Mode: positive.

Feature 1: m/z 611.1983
{"mass_to_charge": [129.055, 136.076, 153.019, 157.135, 177.055, 179.035, 180.100, 182.080, 195.029, 211.145, 212.074, 213.125, 215.079, 219.030, 263.057, 281.067, 303.087, 304.090, 305.091, 305.190, 327.084, 369.095, 444.214, 450.267, 591.291, 608.284, 609.291, 609.388], "I": [492, 387, 1634, 414, 1256, 857, 1322, 370, 652, 395, 375, 370, 429, 655, 777, 431, 9999, 2217, 509, 482, 543, 390, 814, 373, 538, 638, 989, 390], "assignment": ["C6H9O3+", "", "C7H5O4+", "", "C10H9O3+", "C9H7O4+", "", "", "C9H7O5+", "", "", "", "", "C11H7O5+", "C6H15O11+", "C13H13O7+", "C16H15O6+", "", "", "C22H25O+", "C18H15O6+", "", "", "", "", "", "", ""]}
Identity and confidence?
[M+H]+ of C28H34O15: Neohesperidin, COc1ccc(C2CC(=O)c3c(O)cc(OC4OC(CO)C(O)C(O)C4OC4OC(C)C(O)C(O)C4O)cc3O2)cc1O, or an isomer much like it. Likely class: Flavonoids. (p = 0.92). RT = 273 s.
Structure candidates for C28H34O15 [M+H]+, most likely first: Hesperidin, COc1ccc(C2CC(=O)c3c(O)cc(OC4OC(COC5OC(C)C(O)C(O)C5O)C(O)C(O)C4O)cc3O2)cc1O: 0.30; Neohesperidin, COc1ccc(C2CC(=O)c3c(O)cc(OC4OC(CO)C(O)C(O)C4OC4OC(C)C(O)C(O)C4O)cc3O2)cc1O: 0.15; other: 0.55

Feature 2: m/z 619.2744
{"mass_to_charge": [180.100, 210.107, 242.103, 270.137, 283.108, 299.098, 303.170, 304.180, 311.102, 312.105, 317.110, 329.112, 330.113, 331.122, 331.154, 393.969, 413.978, 415.978, 448.176, 476.176, 477.188, 494.190, 495.192, 496.198, 540.006, 558.014, 601.261, 619.274], "I": [1693, 260, 280, 250, 487, 255, 424, 358, 3737, 756, 341, 9999, 1922, 484, 359, 298, 270, 250, 270, 1272, 255, 4016, 1825, 358, 1199, 479, 550, 4028], "assignment": ["C10H14NO2+", "", "", "", "C16H15N2O3+", "", "", "", "C17H15N2O4+", "", "", "", "", "", "", "", "", "", "", "C26H26N3O6+", "", "", "", "", "", "", "C33H37N4O7+ (H2O lost)", "precursor"]}
Identity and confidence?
C33H39N4O8+; most likely C33H38N4O8 as [M+H]+. No structure assigned. Likely class: Tetrapyrroles and derivatives. (p = 0.92). RT = 345 s

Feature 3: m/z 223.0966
{"mass_to_charge": [63.998, 91.053, 95.083, 111.065, 113.023, 120.090, 121.030, 122.031, 123.081, 127.034, 134.038, 135.045, 135.082, 135.123, 136.098, 139.038, 140.040, 145.024, 152.046, 153.054, 153.088, 163.075, 164.078, 166.063, 177.092, 181.086, 182.089, 183.092], "I": [363, 405, 358, 342, 626, 358, 810, 384, 505, 373, 363, 1803, 699, 358, 384, 3176, 673, 347, 1887, 2544, 994, 2876, 594, 673, 889, 9999, 2702, 337], "assignment": ["", "C7H7+", "", "", "C5H5O3+", "", "C7H5O2+", "", "C8H11O+", "", "", "C8H7O2+ (C4H8O2 lost)", "C9H11O+ (C3H4O3 lost)", "", "", "C7H7O3+ (C5H8O lost)", "", "", "", "C8H9O3+ (C4H6O lost)", "", "C10H11O2+ (C2H4O2 lost)", "", "", "C11H13O2+ (CH2O2 lost)", "C10H13O3+ (C2H2O lost)", "", ""]}
What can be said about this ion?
Ion formula C12H15O4+; adduct and structure open. (p = 1.00). RT = 375 s.
Structure candidates for C12H16O5 [M+H-H2O]+, most likely first: CMPF, CCCc1oc(CCC(=O)O)c(C(=O)O)c1C: 0.30; other: 0.70

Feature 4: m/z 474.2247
{"mass_to_charge": [126.092, 166.049, 180.103, 271.108, 281.093, 299.103, 300.105, 313.122, 317.114, 318.117, 319.117, 474.226], "I": [562, 208, 221, 297, 716, 8588, 1656, 353, 9999, 2281, 252, 264], "assignment": ["C7H12NO+", "", "", "", "", "", "", "", "", "", "", "precursor"]}
Identity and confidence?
Ion formula C24H32N3O7+; adduct and structure open. (p = 0.96). RT = 251 s

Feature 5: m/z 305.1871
{"mass_to_charge": [95.086, 108.081, 110.097, 120.081, 121.089, 122.095, 124.076, 134.097, 138.092, 139.095, 162.091, 166.087, 167.093, 168.100, 180.102, 181.105, 200.144, 217.169, 245.165, 246.169, 305.189], "I": [488, 1734, 205, 1332, 906, 330, 2095, 215, 2646, 283, 983, 1557, 626, 249, 9999, 1249, 249, 354, 1732, 321, 263], "assignment": ["C7H11+", "C7H10N+", "", "C8H10N+", "", "", "C7H10NO+", "", "C8H12NO+", "", "C10H12NO+", "C9H12NO2+", "", "", "C10H14NO2+", "", "", "", "C15H21N2O+ (C2H4O2 lost)", "", ""]}
What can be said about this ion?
Ion formula C17H25N2O3+; adduct and structure open. (p = 0.98). RT = 275 s

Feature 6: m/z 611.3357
{"mass_to_charge": [166.085, 168.098, 180.100, 194.077, 273.152, 275.134, 281.092, 289.152, 299.097, 300.104, 301.150, 302.151, 303.170, 329.141, 343.160, 344.168, 345.171, 434.135, 452.140, 466.226, 468.242, 469.249, 470.257, 486.249, 593.326, 594.330, 595.338, 611.336], "I": [640, 1025, 4741, 549, 586, 823, 581, 914, 1036, 743, 1667, 552, 541, 1224, 3501, 6479, 1579, 518, 2278, 689, 9999, 3149, 777, 740, 7680, 3064, 806, 803], "assignment": ["C9H12NO2+", "C4H14N3O4+", "", "C5H12N3O5+", "", "C10H19N4O5+", "C16H13N2O3+", "", "C11H15N4O6+", "", "C12H21N4O5+", "", "C17H23N2O3+", "", "C14H23N4O6+", "C16H26NO7+", "", "", "", "C27H32NO6+", "C26H34N3O5+", "", "C27H36NO6+", "C27H36NO7+", "C33H45N4O6+ (H2O lost)", "", "", "precursor"]}
Best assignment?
C33H47N4O7+; most likely C33H46N4O7 as [M+H]+. No structure assigned. Likely class: Tetrapyrroles and derivatives. (p = 0.92). RT = 309 s

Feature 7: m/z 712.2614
{"mass_to_charge": [126.054, 129.107, 133.069, 137.052, 180.060, 180.103, 198.052, 232.064, 289.121, 297.121, 303.169, 341.119, 402.063, 404.089, 405.737, 420.081, 434.130, 561.151, 569.167, 587.166, 588.157, 658.229, 659.121, 676.246, 694.253, 695.259, 710.262, 712.261], "I": [1000, 1220, 1440, 1211, 1183, 4707, 1156, 1018, 1018, 1018, 1128, 1312, 1009, 1853, 1092, 1302, 1357, 1027, 1211, 1174, 1733, 1633, 1174, 2265, 3991, 2927, 1110, 9999], "assignment": ["", "C8H14F+", "", "", "", "", "", "", "", "", "", "", "", "", "", "", "", "", "", "", "", "C33H35F3N3O8+ (3 H2O lost)", "", "C33H37F3N3O9+ (2 H2O lost)", "C33H39F3N3O10+ (H2O lost)", "", "", "precursor"]}
Identity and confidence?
Level 4: C33H40F3N3O11 | [M+H]+. RT = 356 s

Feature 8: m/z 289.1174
{"mass_to_charge": [108.080, 118.064, 120.065, 126.091, 135.091, 136.076, 136.095, 146.024, 149.070, 153.101, 183.067, 186.081, 198.090, 200.095, 201.100, 214.071, 215.080, 215.116, 226.085, 227.116, 228.088, 229.096, 230.097, 243.112, 244.116, 271.107, 272.109, 289.117], "I": [1295, 761, 372, 967, 7197, 541, 746, 698, 464, 921, 348, 361, 524, 483, 493, 887, 392, 1022, 394, 385, 768, 1181, 334, 9999, 1672, 9179, 1859, 1769], "assignment": ["C7H10N+", "C8H8N+", "", "C7H12NO+", "C8H11N2+", "C8H10NO+", "", "", "C8H9N2O+", "C8H13N2O+", "", "", "C13H12NO+ (C2H5NO3 lost)", "", "C12H13N2O+ (C3H4O3 lost)", "", "", "C13H15N2O+ (C2H2O3 lost)", "", "", "", "C13H13N2O2+ (C2H4O2 lost)", "", "C14H15N2O2+ (CH2O2 lost)", "", "C15H15N2O3+ (H2O lost)", "", "precursor"]}
Annotation?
C15H17N2O4+; most likely C15H16N2O4 as [M+H]+. No structure assigned. Likely class: Organooxygen compounds. (p = 0.99). RT = 344 s

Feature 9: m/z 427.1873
{"mass_to_charge": [163.063, 166.048, 180.100, 181.087, 193.065, 265.061, 265.098, 287.078, 287.136, 293.099, 347.172, 348.174, 361.083, 363.175, 365.179, 371.063, 375.166, 389.078, 390.080, 391.167, 392.166, 393.171, 407.084, 409.177, 410.180, 411.181, 425.256, 427.190], "I": [282, 287, 449, 327, 310, 502, 451, 310, 282, 504, 619, 392, 588, 282, 580, 872, 289, 962, 564, 9999, 2007, 370, 645, 7079, 2798, 349, 354, 482], "assignment": ["", "", "C10H14NO2+", "", "", "", "", "", "", "", "", "", "", "", "", "", "", "", "", "C23H23N2O4+ (2 H2O lost)", "", "", "", "C23H25N2O5+ (H2O lost)", "", "", "", "precursor"]}
Which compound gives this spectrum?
C23H27N2O6+; most likely C23H26N2O6 as [M+H]+. No structure assigned. (p = 0.91). RT = 378 s

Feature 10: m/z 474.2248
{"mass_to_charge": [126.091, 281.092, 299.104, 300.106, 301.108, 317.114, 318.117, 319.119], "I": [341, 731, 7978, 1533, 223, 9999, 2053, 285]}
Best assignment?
Ion formula C24H32N3O7+; adduct and structure open. (p = 0.96). RT = 253 s

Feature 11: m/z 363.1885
{"mass_to_charge": [94.062, 107.048, 126.090, 132.078, 135.068, 136.074, 148.075, 150.090, 151.089, 162.089, 163.041, 168.098, 176.066, 178.085, 179.090, 180.097, 181.070, 192.100, 196.096, 197.131, 204.077, 220.095, 220.134, 221.097, 222.093, 238.107, 239.112, 361.162], "I": [288, 344, 1034, 378, 326, 357, 487, 3349, 384, 445, 320, 421, 302, 9999, 846, 484, 360, 407, 894, 323, 288, 7426, 511, 910, 318, 2096, 370, 334], "assignment": ["", "", "C7H12NO+", "", "", "", "C9H10NO+", "C9H12NO+", "", "C10H12NO+", "", "", "", "C10H12NO2+", "", "", "", "C11H14NO2+", "C10H14NO3+", "", "", "C12H14NO3+", "C13H18NO2+", "", "", "C12H16NO4+", "", ""]}
Which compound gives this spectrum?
Ion formula C19H27N2O5+; adduct and structure open. (p = 0.91). RT = 334 s

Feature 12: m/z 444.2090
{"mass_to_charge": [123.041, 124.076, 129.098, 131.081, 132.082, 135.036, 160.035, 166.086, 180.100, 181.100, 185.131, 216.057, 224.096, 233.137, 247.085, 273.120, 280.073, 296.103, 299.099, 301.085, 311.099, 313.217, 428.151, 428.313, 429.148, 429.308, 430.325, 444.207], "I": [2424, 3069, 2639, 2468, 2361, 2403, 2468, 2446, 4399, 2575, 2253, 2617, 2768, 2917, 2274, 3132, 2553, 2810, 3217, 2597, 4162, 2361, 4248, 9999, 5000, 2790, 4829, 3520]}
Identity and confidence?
No confident match or formula. RT = 333 s

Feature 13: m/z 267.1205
{"mass_to_charge": [119.047, 121.062, 122.064, 137.057, 143.084, 147.044, 147.079, 149.060, 149.094, 151.040, 153.051, 157.104, 161.100, 163.107, 165.053, 166.057, 175.111, 179.105, 185.094, 189.090, 190.090, 193.045, 203.104, 207.098, 208.103, 211.056, 221.116, 225.123], "I": [879, 1672, 637, 879, 612, 1515, 939, 1036, 2267, 1351, 1424, 933, 691, 685, 9999, 727, 594, 624, 1097, 2018, 600, 867, 2285, 1776, 770, 654, 854, 582], "assignment": ["C8H7O+", "", "", "", "C11H11+", "C9H7O2+", "C10H11O+", "C9H9O2+", "C10H13O+", "C8H7O3+", "", "", "", "", "C9H9O3+", "", "C12H15O+ (C2H4O4 lost)", "C11H15O2+ (C3H4O3 lost)", "C13H13O+ (CH6O4 lost)", "C12H13O2+ (C2H6O3 lost)", "", "", "", "", "", "", "C13H17O3+ (CH2O2 lost)", ""]}
What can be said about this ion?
Ion formula C14H19O5+; adduct and structure open. (p = 0.98). RT = 298 s

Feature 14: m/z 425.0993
{"mass_to_charge": [180.102, 213.066, 241.061, 242.064, 269.055, 305.091, 315.076, 316.084, 317.093, 332.084, 333.089, 334.094, 343.070, 344.078, 361.082, 362.086, 371.067, 372.068, 389.077, 389.151, 390.081, 392.224, 407.089, 407.162, 408.092, 409.092, 410.234, 425.098], "I": [1065, 731, 635, 663, 1406, 704, 1468, 656, 1053, 591, 3474, 1067, 1267, 738, 4960, 1500, 6435, 1721, 9999, 904, 2905, 1520, 5468, 565, 1401, 603, 726, 1610], "assignment": ["", "C12H9N2O2+", "C13H9N2O3+", "", "C14H9N2O4+", "C18H13N2O3+", "C19H11N2O3+", "", "C19H13N2O3+", "", "C19H13N2O4+ (C2H4O4 lost)", "", "C20H11N2O4+ (CH6O4 lost)", "C17H14NO7+ (C4H3NO lost)", "C20H13N2O5+ (CH2O2 + H2O lost)", "", "C21H11N2O5+ (3 H2O lost)", "", "C21H13N2O6+ (2 H2O lost)", "", "", "", "C21H15N2O7+ (H2O lost)", "", "", "", "", "precursor"]}
What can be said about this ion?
C21H17N2O8+; most likely C21H16N2O8 as [M+H]+. No structure assigned. Likely class: Benzene and substituted derivatives. (p = 0.91). RT = 361 s

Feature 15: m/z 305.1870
{"mass_to_charge": [95.086, 96.082, 107.075, 108.081, 109.083, 120.081, 121.089, 122.095, 124.076, 134.096, 138.091, 148.076, 162.091, 166.086, 167.093, 168.103, 180.102, 181.105, 182.110, 200.144, 211.125, 217.173, 228.139, 232.133, 243.149, 245.165, 246.170], "I": [310, 208, 256, 1766, 201, 1235, 1350, 220, 2534, 237, 1976, 240, 1093, 1756, 774, 331, 9999, 1299, 283, 201, 201, 215, 248, 252, 291, 2016, 298], "assignment": ["", "", "", "C7H10N+", "", "C8H10N+", "", "", "C7H10NO+", "", "C8H12NO+", "", "C10H12NO+", "C9H12NO2+", "", "", "C10H14NO2+", "", "", "", "", "", "", "", "", "C15H21N2O+ (C2H4O2 lost)", ""]}
Best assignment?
Ion formula C17H25N2O3+; adduct and structure open. (p = 0.98). RT = 274 s

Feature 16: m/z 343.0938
{"mass_to_charge": [120.044, 128.050, 132.043, 134.061, 136.039, 144.045, 145.053, 146.024, 146.060, 147.065, 148.041, 160.039, 162.056, 172.039, 173.042, 223.087, 251.081, 252.087, 263.084, 279.074, 307.072, 308.076, 309.083, 325.083, 326.086, 327.088, 341.184, 343.094], "I": [346, 546, 332, 289, 287, 514, 306, 466, 2946, 256, 469, 490, 633, 4526, 618, 496, 473, 266, 281, 528, 9999, 1445, 342, 5424, 918, 284, 269, 761], "assignment": ["", "C9H6N+", "", "", "", "C9H6NO+", "", "", "C9H8NO+", "", "", "C9H6NO2+", "C9H8NO2+", "C10H6NO2+", "", "C14H11N2O+", "C15H11N2O2+ (C2H4O4 lost)", "", "", "C16H11N2O3+ (CH2O2 + H2O lost)", "C17H11N2O4+ (2 H2O lost)", "", "", "C17H13N2O5+ (H2O lost)", "", "", "", "precursor"]}
What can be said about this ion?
C17H15N2O6+; most likely C17H14N2O6 as [M+H]+. No structure assigned. (p = 0.92). RT = 250 s

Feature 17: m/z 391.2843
{"mass_to_charge": [95.086, 105.071, 107.085, 121.102, 131.085, 133.100, 135.116, 145.100, 147.115, 159.116, 161.131, 173.133, 175.149, 199.146, 201.163, 213.164, 215.179, 216.184, 247.170, 249.180, 261.181, 309.258, 310.259, 327.266, 328.273, 337.251, 355.262, 373.273], "I": [1889, 1687, 3093, 2566, 1555, 2126, 1775, 2451, 3066, 1959, 2346, 1582, 1915, 1907, 3567, 2346, 9999, 1450, 1783, 1467, 1590, 2951, 2012, 5458, 1423, 3664, 3322, 2724], "assignment": ["C7H11+", "C8H9+", "C8H11+", "C9H13+", "C10H11+", "C10H13+", "C10H15+", "C11H13+", "C11H15+", "C12H15+", "C12H17+", "C13H17+", "C13H19+", "C15H19+", "C15H21+", "C16H21+", "C16H23+", "", "C16H23O2+", "", "C17H25O2+", "C23H33+ (CH6O4 lost)", "", "C23H35O+ (CH2O2 + H2O lost)", "", "C24H33O+ (3 H2O lost)", "C24H35O2+ (2 H2O lost)", "C24H37O3+ (H2O lost)"]}
Which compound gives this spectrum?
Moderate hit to 12-Ketolithocholic acid, CC(CCC(=O)O)C1CCC2C3CCC4CC(O)CCC4(C)C3CC(=O)C12C; C24H38O4 as [M+H]+. The formula is firmer than the structure. Belongs to Lipids and lipid-like molecules / Steroids and steroid derivatives. RT = 445 s

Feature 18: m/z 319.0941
{"mass_to_charge": [108.046, 123.044, 136.038, 137.060, 150.092, 158.064, 159.087, 165.054, 180.102, 185.071, 199.089, 210.057, 211.087, 212.072, 213.065, 215.080, 227.081, 228.087, 239.078, 241.066, 255.077, 256.082, 273.088, 283.072, 284.075, 301.083, 302.084, 319.092], "I": [418, 4079, 875, 443, 469, 448, 523, 576, 448, 595, 1612, 474, 474, 543, 873, 506, 3278, 539, 798, 607, 6235, 718, 1218, 9999, 1961, 7939, 1531, 1285], "assignment": ["", "C7H7O2+", "C7H6NO2+", "C8H9O2+", "C9H12NO+", "", "", "C9H9O3+", "", "C11H9N2O+", "", "", "C13H11N2O+", "C13H10NO2+", "C12H9N2O2+", "C12H11N2O2+", "C13H11N2O2+ (C2H4O4 lost)", "", "", "", "C14H11N2O3+ (CH2O2 + H2O lost)", "", "C14H13N2O4+ (CH2O2 lost)", "C15H11N2O4+ (2 H2O lost)", "", "C15H13N2O5+ (H2O lost)", "", "precursor"]}
Which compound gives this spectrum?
C15H15N2O6+; most likely C15H14N2O6 as [M+H]+. No structure assigned. (p = 0.95). RT = 252 s

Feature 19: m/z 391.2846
{"mass_to_charge": [105.070, 107.086, 119.087, 131.082, 133.102, 143.086, 145.101, 147.117, 149.133, 157.101, 159.116, 161.133, 177.128, 185.131, 199.148, 201.164, 213.168, 215.180, 216.180, 227.179, 245.148, 259.173, 309.263, 327.267, 328.268, 337.255, 355.263, 373.275], "I": [3291, 2912, 2649, 1980, 2546, 2181, 3127, 5903, 2269, 2320, 4628, 4450, 1916, 2561, 3581, 2081, 2976, 9999, 2912, 2018, 2018, 2093, 3012, 5068, 2561, 2081, 5673, 3466], "assignment": ["C8H9+", "C8H11+", "C9H11+", "", "C10H13+", "", "C11H13+", "C11H15+", "C11H17+", "C12H13+", "C12H15+", "C12H17+", "", "C14H17+", "C15H19+", "C15H21+", "", "C16H23+", "", "C17H23+", "", "", "", "C23H35O+ (CH2O2 + H2O lost)", "", "C24H33O+ (3 H2O lost)", "C24H35O2+ (2 H2O lost)", "C24H37O3+ (H2O lost)"]}
What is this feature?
Tentative: 12-Ketolithocholic acid (C24H38O4, [M+H]+), CC(CCC(=O)O)C1CCC2C3CCC4CC(O)CCC4(C)C3CC(=O)C12C, or a close isomer. Belongs to Lipids and lipid-like molecules > Steroids and steroid derivatives. RT = 447 s

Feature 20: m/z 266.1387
{"mass_to_charge": [105.036, 108.044, 108.876, 110.062, 113.096, 122.065, 136.039, 137.043, 139.059, 144.094, 154.051, 154.069, 161.018, 164.047, 169.106, 185.134, 189.094, 190.099, 192.135, 195.092, 198.110, 201.163, 220.136, 237.150, 248.128, 249.135, 254.151, 266.140], "I": [268, 3842, 253, 606, 841, 301, 9999, 543, 283, 290, 960, 264, 298, 268, 257, 298, 257, 279, 260, 324, 272, 417, 465, 260, 3344, 569, 379, 1045], "assignment": ["", "C6H6NO+", "", "C6H8NO+", "C7H13O+", "", "C7H6NO2+", "", "", "", "C7H8NO3+", "", "", "", "", "", "", "", "", "", "", "", "", "", "C14H18NO3+ (H2O lost)", "", "", "precursor"]}
What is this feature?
Ion formula C14H20NO4+; adduct and structure open. Likely class: Benzene and substituted derivatives. (p = 1.00). RT = 407 s

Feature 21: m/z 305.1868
{"mass_to_charge": [95.086, 106.064, 108.081, 110.096, 120.080, 121.088, 122.096, 124.076, 134.096, 138.091, 162.092, 166.086, 167.092, 168.101, 180.102, 181.105, 217.169, 231.123, 245.165, 246.166], "I": [492, 212, 1926, 300, 1467, 1122, 329, 2130, 235, 2239, 903, 1704, 378, 358, 9999, 1142, 433, 261, 2097, 448], "assignment": ["C7H11+", "", "C7H10N+", "", "C8H10N+", "", "", "C7H10NO+", "", "C8H12NO+", "C10H12NO+", "C9H12NO2+", "", "", "C10H14NO2+", "", "C14H21N2+ (C3H4O3 lost)", "", "C15H21N2O+ (C2H4O2 lost)", ""]}
Identity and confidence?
Ion formula C17H25N2O3+; adduct and structure open. (p = 0.98). RT = 280 s

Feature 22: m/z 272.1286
{"mass_to_charge": [75.945, 109.092, 115.054, 121.103, 135.044, 136.049, 136.076, 142.074, 143.048, 144.053, 159.044, 162.059, 165.000, 171.045, 173.064, 177.087, 179.092, 194.052, 201.054, 206.042, 211.143, 215.060, 218.082, 223.127, 240.056, 240.241, 256.267, 272.128], "I": [1160, 1069, 5009, 1328, 4824, 2107, 1496, 977, 5234, 2182, 2290, 1008, 1618, 2810, 2627, 977, 1130, 1221, 9999, 1053, 992, 1023, 1130, 1008, 1008, 1023, 1344, 1572], "assignment": ["", "", "C9H7+", "", "C8H7O2+", "", "C8H10NO+", "", "C10H7O+", "", "C10H7O2+", "", "", "C11H7O2+", "", "", "", "", "C12H9O3+ (C4H9N lost)", "", "", "", "", "", "", "", "", "precursor"]}
Annotation?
Formula C16H17NO3, ion [M+H]+. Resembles Piperyline (O=C(C=CC=Cc1ccc2c(c1)OCO2)N1CCCC1) but not peak for peak; possibly an isomer. Class: Organoheterocyclic compounds > Benzodioxoles. RT = 415 s

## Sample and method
Sample origin: Homo sapiens
Instrument: maXis
Study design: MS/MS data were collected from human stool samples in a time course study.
Material: stool
Method: maXis instrument, MS/MS
Title: Human Stool Study from Human Stool
